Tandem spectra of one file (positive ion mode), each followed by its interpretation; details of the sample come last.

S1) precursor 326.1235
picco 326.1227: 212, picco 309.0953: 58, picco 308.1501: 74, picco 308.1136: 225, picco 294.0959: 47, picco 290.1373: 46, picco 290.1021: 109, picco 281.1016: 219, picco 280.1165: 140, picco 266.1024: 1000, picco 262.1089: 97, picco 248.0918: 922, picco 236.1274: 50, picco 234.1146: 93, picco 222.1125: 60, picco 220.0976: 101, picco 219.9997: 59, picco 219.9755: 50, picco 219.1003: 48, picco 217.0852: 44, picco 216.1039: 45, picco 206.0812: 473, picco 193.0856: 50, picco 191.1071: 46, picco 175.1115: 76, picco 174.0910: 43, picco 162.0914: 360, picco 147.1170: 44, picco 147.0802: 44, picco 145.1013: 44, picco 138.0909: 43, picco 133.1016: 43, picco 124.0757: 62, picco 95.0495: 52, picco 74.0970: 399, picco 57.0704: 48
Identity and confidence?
Ion C15H20NO7+, likely [M+H]+ of C15H19NO7; structure open. It comes off at 192 s.
Annotated peaks: 57.0704 = C4H9+ | 74.0970 = C4H12N+ | 95.0495 = C6H7O+ | 124.0757 = C7H10NO+ | 133.1016 = C10H13+ | 138.0909 = C8H12NO+ | 145.1013 = C11H13+ | 147.0802 = C10H11O+ | 147.1170 = C11H15+ | 162.0914 = C10H12NO+ | 174.0910 = C11H12NO+ | 175.1115 = C12H15O+ | 191.1071 = C12H15O2+ | 193.0856 = C11H13O3+ | 206.0812 = C11H12NO3+ | 220.0976 = C12H14NO3+ | 222.1125 = C12H16NO3+ | 248.0918 = C13H14NO4+ | 262.1089 = C14H16NO4+ | 266.1024 = C13H16NO5+ | 308.1136 = C15H18NO6+ | 326.1227 = precursor

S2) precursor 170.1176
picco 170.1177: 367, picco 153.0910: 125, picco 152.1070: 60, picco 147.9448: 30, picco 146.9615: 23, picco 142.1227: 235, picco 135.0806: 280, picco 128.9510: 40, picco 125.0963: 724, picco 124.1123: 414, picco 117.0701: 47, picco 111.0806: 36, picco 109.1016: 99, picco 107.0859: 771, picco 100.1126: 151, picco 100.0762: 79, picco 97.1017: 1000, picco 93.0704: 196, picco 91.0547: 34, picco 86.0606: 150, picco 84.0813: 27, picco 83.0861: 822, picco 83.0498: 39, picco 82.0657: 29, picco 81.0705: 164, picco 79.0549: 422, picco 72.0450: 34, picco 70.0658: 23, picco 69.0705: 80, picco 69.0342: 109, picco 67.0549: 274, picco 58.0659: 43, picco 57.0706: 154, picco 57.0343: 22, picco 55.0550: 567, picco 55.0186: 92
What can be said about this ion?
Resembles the [M+H-H2O]+ spectrum of Azelaic acid (O=C(O)CCCCCCCC(=O)O, m/z 171.1016); the precursor differs by +HN -O. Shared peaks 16, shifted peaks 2. Ion formula C9H16NO2+. The formula is firmer than the structure. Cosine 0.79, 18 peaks. It comes off at 202 s.
Annotated peaks: 55.0186 = C3H3O+ | 55.0550 = C4H7+ | 57.0343 = C3H5O+ | 58.0659 = C3H8N+ | 67.0549 = C5H7+ | 69.0342 = C4H5O+ | 69.0705 = C5H9+ | 72.0450 = C3H6NO+ | 79.0549 = C6H7+ | 81.0705 = C6H9+ | 82.0657 = C5H8N+ | 83.0498 = C5H7O+ | 83.0861 = C6H11+ | 86.0606 = C4H8NO+ | 91.0547 = C7H7+ | 93.0704 = C7H9+ | 97.1017 = C7H13+ | 100.1126 = C6H14N+ | 107.0859 = C8H11+ | 111.0806 = C7H11O+ | 124.1123 = C8H14N+ | 125.0963 = C8H13O+ | 135.0806 = C9H11O+ | 170.1177 = precursor

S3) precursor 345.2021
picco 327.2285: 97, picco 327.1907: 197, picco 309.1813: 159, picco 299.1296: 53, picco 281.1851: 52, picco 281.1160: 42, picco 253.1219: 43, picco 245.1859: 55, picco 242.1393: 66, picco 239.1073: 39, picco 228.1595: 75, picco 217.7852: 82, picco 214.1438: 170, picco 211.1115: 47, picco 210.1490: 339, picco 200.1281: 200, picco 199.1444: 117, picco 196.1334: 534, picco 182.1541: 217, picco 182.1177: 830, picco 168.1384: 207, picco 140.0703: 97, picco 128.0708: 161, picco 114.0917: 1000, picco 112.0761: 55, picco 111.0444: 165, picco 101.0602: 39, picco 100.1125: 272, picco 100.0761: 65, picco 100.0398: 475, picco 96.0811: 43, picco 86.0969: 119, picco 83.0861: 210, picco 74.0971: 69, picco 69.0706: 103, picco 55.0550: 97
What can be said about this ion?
Ion C16H29N2O6+, likely [M+H]+ of C16H28N2O6; structure open. It comes off at 200 s.
Annotated peaks: 55.0550 = C4H7+ | 69.0706 = C5H9+ | 74.0971 = C4H12N+ | 83.0861 = C6H11+ | 86.0969 = C5H12N+ | 96.0811 = C6H10N+ | 100.0398 = C4H6NO2+ | 100.0761 = C5H10NO+ | 100.1125 = C6H14N+ | 111.0444 = C6H7O2+ | 112.0761 = C6H10NO+ | 114.0917 = C6H12NO+ | 128.0708 = C6H10NO2+ | 140.0703 = C7H10NO2+ | 168.1384 = C10H18NO+ | 182.1177 = C10H16NO2+ | 182.1541 = C11H20NO+ | 196.1334 = C11H18NO2+ | 199.1444 = C10H19N2O2+ | 200.1281 = C10H18NO3+ | 210.1490 = C12H20NO2+ | 211.1115 = C15H15O+ | 214.1438 = C11H20NO3+ | 228.1595 = C12H22NO3+ | 242.1393 = C12H20NO4+ | 245.1859 = C12H25N2O3+ | 309.1813 = C16H25N2O4+

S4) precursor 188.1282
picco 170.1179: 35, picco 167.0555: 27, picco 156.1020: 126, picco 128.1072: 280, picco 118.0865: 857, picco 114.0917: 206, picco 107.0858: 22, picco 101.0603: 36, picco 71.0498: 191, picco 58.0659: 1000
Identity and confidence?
Ion C9H18NO3+, likely [M+H]+ of C9H17NO3; structure open. Likely class: Carboxylic acids and derivatives. It comes off at 199 s.
Annotated peaks: 58.0659 = C3H8N+ | 71.0498 = C4H7O+ | 114.0917 = C6H12NO+ | 118.0865 = C5H12NO2+ | 128.1072 = C7H14NO+ | 156.1020 = C8H14NO2+

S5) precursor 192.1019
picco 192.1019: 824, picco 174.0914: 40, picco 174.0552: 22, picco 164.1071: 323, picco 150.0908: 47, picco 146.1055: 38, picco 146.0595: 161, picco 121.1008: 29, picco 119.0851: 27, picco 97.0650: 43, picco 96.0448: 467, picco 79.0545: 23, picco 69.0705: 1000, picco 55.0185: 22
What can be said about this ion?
Composition C11H14NO2+; not identified further. It comes off at 196 s.
Annotated peaks: 69.0705 = C5H9+ | 96.0448 = C5H6NO+ | 97.0650 = C6H9O+ | 146.0595 = C9H8NO+ | 150.0908 = C9H12NO+ | 164.1071 = C10H14NO+ | 192.1019 = precursor

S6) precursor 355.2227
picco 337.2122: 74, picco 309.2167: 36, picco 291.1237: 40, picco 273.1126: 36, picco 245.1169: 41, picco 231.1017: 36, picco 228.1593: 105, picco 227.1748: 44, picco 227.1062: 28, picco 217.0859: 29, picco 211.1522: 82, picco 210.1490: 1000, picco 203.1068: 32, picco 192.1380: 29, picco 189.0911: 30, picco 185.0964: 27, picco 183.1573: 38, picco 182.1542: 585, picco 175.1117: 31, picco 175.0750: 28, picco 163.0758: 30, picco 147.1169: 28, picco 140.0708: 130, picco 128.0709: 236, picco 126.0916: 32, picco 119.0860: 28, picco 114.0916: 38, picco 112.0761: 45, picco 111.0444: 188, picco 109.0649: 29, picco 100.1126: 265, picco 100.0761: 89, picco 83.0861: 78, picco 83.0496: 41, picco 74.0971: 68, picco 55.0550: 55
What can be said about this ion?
Composition C18H31N2O5+; not identified further. It comes off at 199 s.
Annotated peaks: 55.0550 = C4H7+ | 74.0971 = C4H12N+ | 83.0496 = C5H7O+ | 83.0861 = C6H11+ | 100.0761 = C5H10NO+ | 100.1126 = C6H14N+ | 111.0444 = C6H7O2+ | 112.0761 = C6H10NO+ | 128.0709 = C6H10NO2+ | 140.0708 = C7H10NO2+ | 182.1542 = C11H20NO+ | 210.1490 = C12H20NO2+ | 228.1593 = C12H22NO3+ | 337.2122 = C18H29N2O4+

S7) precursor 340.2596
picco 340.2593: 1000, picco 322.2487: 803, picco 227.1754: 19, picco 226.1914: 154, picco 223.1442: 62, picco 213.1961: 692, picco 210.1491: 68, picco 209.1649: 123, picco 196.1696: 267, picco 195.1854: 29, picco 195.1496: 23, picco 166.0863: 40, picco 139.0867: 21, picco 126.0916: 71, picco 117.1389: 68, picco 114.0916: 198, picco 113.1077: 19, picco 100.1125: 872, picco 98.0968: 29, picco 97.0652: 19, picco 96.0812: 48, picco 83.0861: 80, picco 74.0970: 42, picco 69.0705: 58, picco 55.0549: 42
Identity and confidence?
Ion C18H34N3O3+, likely [M+H]+ of C18H33N3O3; structure open. It comes off at 200 s.
Annotated peaks: 55.0549 = C4H7+ | 69.0705 = C5H9+ | 74.0970 = C4H12N+ | 83.0861 = C6H11+ | 96.0812 = C6H10N+ | 100.1125 = C6H14N+ | 114.0916 = C6H12NO+ | 117.1389 = C6H17N2+ | 126.0916 = C7H12NO+ | 166.0863 = C9H12NO2+ | 196.1696 = C12H22NO+ | 209.1649 = C12H21N2O+ | 210.1491 = C12H20NO2+ | 213.1961 = C12H25N2O+ | 223.1442 = C12H19N2O2+ | 226.1914 = C12H24N3O+ | 340.2593 = precursor
Ranked candidates for C18H33N3O3 [M+H]+: O=C1CCCCCNC(=O)CCCCC(=O)NCCCCCCN1 (in silico) (0.17) | O=C1CCCCCNC(=O)CCCCCNC(=O)CCCCCN1 (0.12) | something else (0.71)

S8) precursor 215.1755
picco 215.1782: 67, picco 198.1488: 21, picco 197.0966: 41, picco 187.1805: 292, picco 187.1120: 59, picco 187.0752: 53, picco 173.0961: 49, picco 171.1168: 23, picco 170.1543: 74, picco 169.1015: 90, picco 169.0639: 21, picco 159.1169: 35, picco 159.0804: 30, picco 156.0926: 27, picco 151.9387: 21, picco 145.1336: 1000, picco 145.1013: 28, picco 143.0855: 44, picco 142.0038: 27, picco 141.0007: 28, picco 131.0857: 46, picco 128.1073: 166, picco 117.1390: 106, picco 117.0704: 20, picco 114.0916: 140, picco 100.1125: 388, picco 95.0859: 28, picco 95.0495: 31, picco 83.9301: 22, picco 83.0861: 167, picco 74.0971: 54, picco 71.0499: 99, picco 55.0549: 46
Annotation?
Ion C11H23N2O2+, likely [M+H]+ of C11H22N2O2; structure open. Likely class: Carboxylic acids and derivatives. It comes off at 206 s.
Annotated peaks: 55.0549 = C4H7+ | 71.0499 = C4H7O+ | 74.0971 = C4H12N+ | 83.0861 = C6H11+ | 100.1125 = C6H14N+ | 114.0916 = C6H12NO+ | 117.1390 = C6H17N2+ | 128.1073 = C7H14NO+ | 145.1336 = C7H17N2O+ | 170.1543 = C10H20NO+ | 187.1805 = C10H23N2O+ | 215.1782 = precursor
Ranked candidates for C11H22N2O2 [M+H]+: N-(6-formamidohexyl)-2-methylpropanamide, CC(C)C(=O)NCCCCCCNC=O (0.13) | CCCC(=O)NCCCCCCNC=O (in silico) (0.08) | something else (0.79)

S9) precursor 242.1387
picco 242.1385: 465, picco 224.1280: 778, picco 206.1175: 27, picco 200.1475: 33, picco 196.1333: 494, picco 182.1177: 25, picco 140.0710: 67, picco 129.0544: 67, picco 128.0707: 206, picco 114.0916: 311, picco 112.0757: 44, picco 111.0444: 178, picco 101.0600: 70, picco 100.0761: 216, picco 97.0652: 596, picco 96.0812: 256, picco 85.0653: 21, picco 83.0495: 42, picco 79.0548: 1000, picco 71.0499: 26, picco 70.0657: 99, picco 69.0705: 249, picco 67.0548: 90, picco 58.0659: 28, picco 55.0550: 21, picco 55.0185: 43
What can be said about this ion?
Ion C12H20NO4+, likely [M+H]+ of C12H19NO4; structure open. It comes off at 195 s.
Annotated peaks: 55.0185 = C3H3O+ | 67.0548 = C5H7+ | 69.0705 = C5H9+ | 70.0657 = C4H8N+ | 79.0548 = C6H7+ | 83.0495 = C5H7O+ | 96.0812 = C6H10N+ | 97.0652 = C6H9O+ | 100.0761 = C5H10NO+ | 101.0600 = C5H9O2+ | 111.0444 = C6H7O2+ | 112.0757 = C6H10NO+ | 114.0916 = C6H12NO+ | 128.0707 = C6H10NO2+ | 129.0544 = C6H9O3+ | 140.0710 = C7H10NO2+ | 196.1333 = C11H18NO2+ | 224.1280 = C12H18NO3+ | 242.1385 = precursor
Ranked candidates for C12H19NO4 [M+H]+: 6-(7-oxabicyclo[2.2.1]heptan-2-ylamino)-6-oxohexanoic acid, O=C(O)CCCCC(=O)NC1CC2CCC1O2 (0.27) | something else (0.73)

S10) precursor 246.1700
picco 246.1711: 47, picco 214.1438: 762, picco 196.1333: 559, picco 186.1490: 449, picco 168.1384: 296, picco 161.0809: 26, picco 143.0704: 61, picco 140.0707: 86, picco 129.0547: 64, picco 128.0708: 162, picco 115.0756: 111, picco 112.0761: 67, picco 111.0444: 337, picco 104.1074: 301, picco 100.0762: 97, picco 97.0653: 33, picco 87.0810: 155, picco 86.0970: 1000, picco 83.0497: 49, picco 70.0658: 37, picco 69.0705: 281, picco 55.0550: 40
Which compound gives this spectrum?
Composition C12H24NO4+; not identified further. It comes off at 204 s.
Annotated peaks: 55.0550 = C4H7+ | 69.0705 = C5H9+ | 83.0497 = C5H7O+ | 86.0970 = C5H12N+ | 87.0810 = C5H11O+ | 100.0762 = C5H10NO+ | 104.1074 = C5H14NO+ | 111.0444 = C6H7O2+ | 112.0761 = C6H10NO+ | 115.0756 = C6H11O2+ | 128.0708 = C6H10NO2+ | 129.0547 = C6H9O3+ | 143.0704 = C7H11O3+ | 168.1384 = C10H18NO+ | 186.1490 = C10H20NO2+ | 196.1333 = C11H18NO2+ | 214.1438 = C11H20NO3+ | 246.1711 = precursor

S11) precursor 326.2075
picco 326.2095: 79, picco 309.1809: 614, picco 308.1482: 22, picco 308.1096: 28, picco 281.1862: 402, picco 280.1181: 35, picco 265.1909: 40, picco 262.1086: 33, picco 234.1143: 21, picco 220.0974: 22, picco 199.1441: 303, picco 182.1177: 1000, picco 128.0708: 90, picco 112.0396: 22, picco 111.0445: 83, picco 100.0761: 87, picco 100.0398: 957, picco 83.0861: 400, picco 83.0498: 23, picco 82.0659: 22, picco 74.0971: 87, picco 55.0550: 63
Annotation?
Composition C16H28N3O4+; not identified further. It comes off at 202 s.
Annotated peaks: 55.0550 = C4H7+ | 74.0971 = C4H12N+ | 83.0861 = C6H11+ | 100.0398 = C4H6NO2+ | 100.0761 = C5H10NO+ | 111.0445 = C6H7O2+ | 128.0708 = C6H10NO2+ | 182.1177 = C10H16NO2+ | 199.1441 = C10H19N2O2+ | 281.1862 = C15H25N2O3+ | 309.1809 = C16H25N2O4+ | 326.2095 = precursor

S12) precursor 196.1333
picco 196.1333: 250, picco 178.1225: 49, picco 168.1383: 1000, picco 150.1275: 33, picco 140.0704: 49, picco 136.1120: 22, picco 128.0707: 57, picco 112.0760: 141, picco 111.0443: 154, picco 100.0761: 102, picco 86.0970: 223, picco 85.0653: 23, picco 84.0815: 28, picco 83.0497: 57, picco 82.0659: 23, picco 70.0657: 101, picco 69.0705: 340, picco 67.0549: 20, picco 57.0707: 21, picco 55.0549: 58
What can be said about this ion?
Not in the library, but it fragments like N-Vinylcaprolactam (C=CN1CCCCCC1=O) offset by +56.0262 = +C3H4O. 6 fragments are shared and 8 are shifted. Formula C11H17NO2, [M+H]+. The link is tentative. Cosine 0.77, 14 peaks. Co-elutes with S9, which gives this ion as a fragment: possibly formed in the source. It comes off at 196 s.
Annotated peaks: 55.0549 = C4H7+ | 67.0549 = C5H7+ | 69.0705 = C5H9+ | 70.0657 = C4H8N+ | 82.0659 = C5H8N+ | 84.0815 = C5H10N+ | 100.0761 = C5H10NO+ | 111.0443 = C6H7O2+ | 112.0760 = C6H10NO+ | 128.0707 = C6H10NO2+ | 168.1383 = C10H18NO+ | 178.1225 = C11H16NO+ | 196.1333 = precursor

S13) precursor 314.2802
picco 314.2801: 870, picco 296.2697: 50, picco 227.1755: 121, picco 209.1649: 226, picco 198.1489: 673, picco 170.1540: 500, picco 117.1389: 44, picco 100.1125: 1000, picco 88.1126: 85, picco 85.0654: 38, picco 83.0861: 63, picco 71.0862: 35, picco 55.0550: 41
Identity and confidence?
Ion C17H36N3O2+, likely [M+H]+ of C17H35N3O2; structure open. It comes off at 199 s.
Annotated peaks: 55.0550 = C4H7+ | 83.0861 = C6H11+ | 88.1126 = C5H14N+ | 100.1125 = C6H14N+ | 117.1389 = C6H17N2+ | 170.1540 = C10H20NO+ | 198.1489 = C11H20NO2+ | 227.1755 = C12H23N2O2+ | 296.2697 = C17H34N3O+ | 314.2801 = precursor
Ranked candidates for C17H35N3O2 [M+H]+: CCCCCNC(=O)CCCCC(=O)NCCCCCCN (in silico) (0.20) | something else (0.80)

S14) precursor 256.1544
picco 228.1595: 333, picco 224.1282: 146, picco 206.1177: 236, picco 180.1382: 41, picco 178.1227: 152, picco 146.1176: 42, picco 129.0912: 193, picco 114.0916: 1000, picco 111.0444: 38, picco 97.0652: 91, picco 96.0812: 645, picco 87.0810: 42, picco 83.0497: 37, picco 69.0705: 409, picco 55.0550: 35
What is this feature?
Composition C13H22NO4+; not identified further. Likely class: Fatty Acyls. It comes off at 206 s.
Annotated peaks: 69.0705 = C5H9+ | 87.0810 = C5H11O+ | 96.0812 = C6H10N+ | 97.0652 = C6H9O+ | 114.0916 = C6H12NO+ | 129.0912 = C7H13O2+ | 146.1176 = C7H16NO2+ | 178.1227 = C11H16NO+ | 180.1382 = C11H18NO+ | 206.1177 = C12H16NO2+ | 224.1282 = C12H18NO3+ | 228.1595 = C12H22NO3+

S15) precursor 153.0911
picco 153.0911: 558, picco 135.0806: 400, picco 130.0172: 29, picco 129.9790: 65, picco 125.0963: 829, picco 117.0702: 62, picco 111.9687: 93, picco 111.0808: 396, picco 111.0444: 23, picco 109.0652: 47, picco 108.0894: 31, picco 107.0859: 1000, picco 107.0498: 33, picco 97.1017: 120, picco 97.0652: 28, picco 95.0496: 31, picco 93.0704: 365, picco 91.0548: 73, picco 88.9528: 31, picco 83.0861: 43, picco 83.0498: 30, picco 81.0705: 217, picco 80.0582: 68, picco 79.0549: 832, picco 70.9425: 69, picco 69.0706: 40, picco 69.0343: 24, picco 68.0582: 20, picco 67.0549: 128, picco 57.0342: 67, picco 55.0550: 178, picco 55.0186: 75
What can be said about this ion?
Composition C9H13O2+; not identified further. It comes off at 201 s.
Annotated peaks: 55.0186 = C3H3O+ | 55.0550 = C4H7+ | 57.0342 = C3H5O+ | 67.0549 = C5H7+ | 79.0549 = C6H7+ | 81.0705 = C6H9+ | 83.0861 = C6H11+ | 91.0548 = C7H7+ | 93.0704 = C7H9+ | 97.1017 = C7H13+ | 107.0859 = C8H11+ | 109.0652 = C7H9O+ | 111.0808 = C7H11O+ | 117.0702 = C9H9+ | 125.0963 = C8H13O+ | 135.0806 = C9H11O+ | 153.0911 = precursor

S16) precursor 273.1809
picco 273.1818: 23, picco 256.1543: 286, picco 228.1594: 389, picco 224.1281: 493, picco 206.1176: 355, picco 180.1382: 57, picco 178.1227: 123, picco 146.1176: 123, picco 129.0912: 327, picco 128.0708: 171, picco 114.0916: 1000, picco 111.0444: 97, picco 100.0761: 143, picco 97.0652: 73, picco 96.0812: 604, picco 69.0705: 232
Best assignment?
Composition C13H25N2O4+; not identified further. Likely class: Fatty Acyls. It comes off at 207 s.
Annotated peaks: 69.0705 = C5H9+ | 96.0812 = C6H10N+ | 97.0652 = C6H9O+ | 100.0761 = C5H10NO+ | 111.0444 = C6H7O2+ | 114.0916 = C6H12NO+ | 128.0708 = C6H10NO2+ | 129.0912 = C7H13O2+ | 146.1176 = C7H16NO2+ | 178.1227 = C11H16NO+ | 180.1382 = C11H18NO+ | 206.1176 = C12H16NO2+ | 224.1281 = C12H18NO3+ | 228.1594 = C12H22NO3+ | 256.1543 = C13H22NO4+ | 273.1818 = precursor

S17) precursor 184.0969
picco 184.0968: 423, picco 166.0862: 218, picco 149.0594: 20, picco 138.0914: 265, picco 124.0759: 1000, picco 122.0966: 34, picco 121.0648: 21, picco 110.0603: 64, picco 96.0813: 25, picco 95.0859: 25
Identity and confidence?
Ion C9H14NO3+, likely [M+H]+ of C9H13NO3; structure open. It comes off at 195 s.
Annotated peaks: 110.0603 = C6H8NO+ | 124.0759 = C7H10NO+ | 138.0914 = C8H12NO+ | 166.0862 = C9H12NO2+ | 184.0968 = precursor
Ranked candidates for C9H13NO3 [M+H]+: CC1(C)OC(=O)C2C(=O)NCCC21 (0.07) | O=C(O)CC12CCCN1C(=O)CC2 (in silico) (0.04) | something else (0.89)

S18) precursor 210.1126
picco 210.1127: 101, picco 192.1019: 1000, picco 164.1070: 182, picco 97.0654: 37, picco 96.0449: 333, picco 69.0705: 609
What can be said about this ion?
Ion C11H16NO3+, likely [M+H]+ of C11H15NO3; structure open. It comes off at 195 s.
Annotated peaks: 69.0705 = C5H9+ | 96.0449 = C5H6NO+ | 164.1070 = C10H14NO+ | 192.1019 = C11H14NO2+ | 210.1127 = precursor
Ranked candidates for C11H15NO3 [M+H]+: 6-(2-oxo-1-pyridinyl)hexanoic acid, O=C(O)CCCCCn1ccccc1=O (0.09) | 6-(2-methylidene-5-oxopyrrol-1-yl)hexanoic acid, C=C1C=CC(=O)N1CCCCCC(=O)O (0.05) | something else (0.86)

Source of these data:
Source given for the study: environmental samples
Acquired on: Q Exactive
Setting: shipboard incubation experiment
Material: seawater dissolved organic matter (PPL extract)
Method: LC-MS/MS positive mode, Q Exactive
Dataset: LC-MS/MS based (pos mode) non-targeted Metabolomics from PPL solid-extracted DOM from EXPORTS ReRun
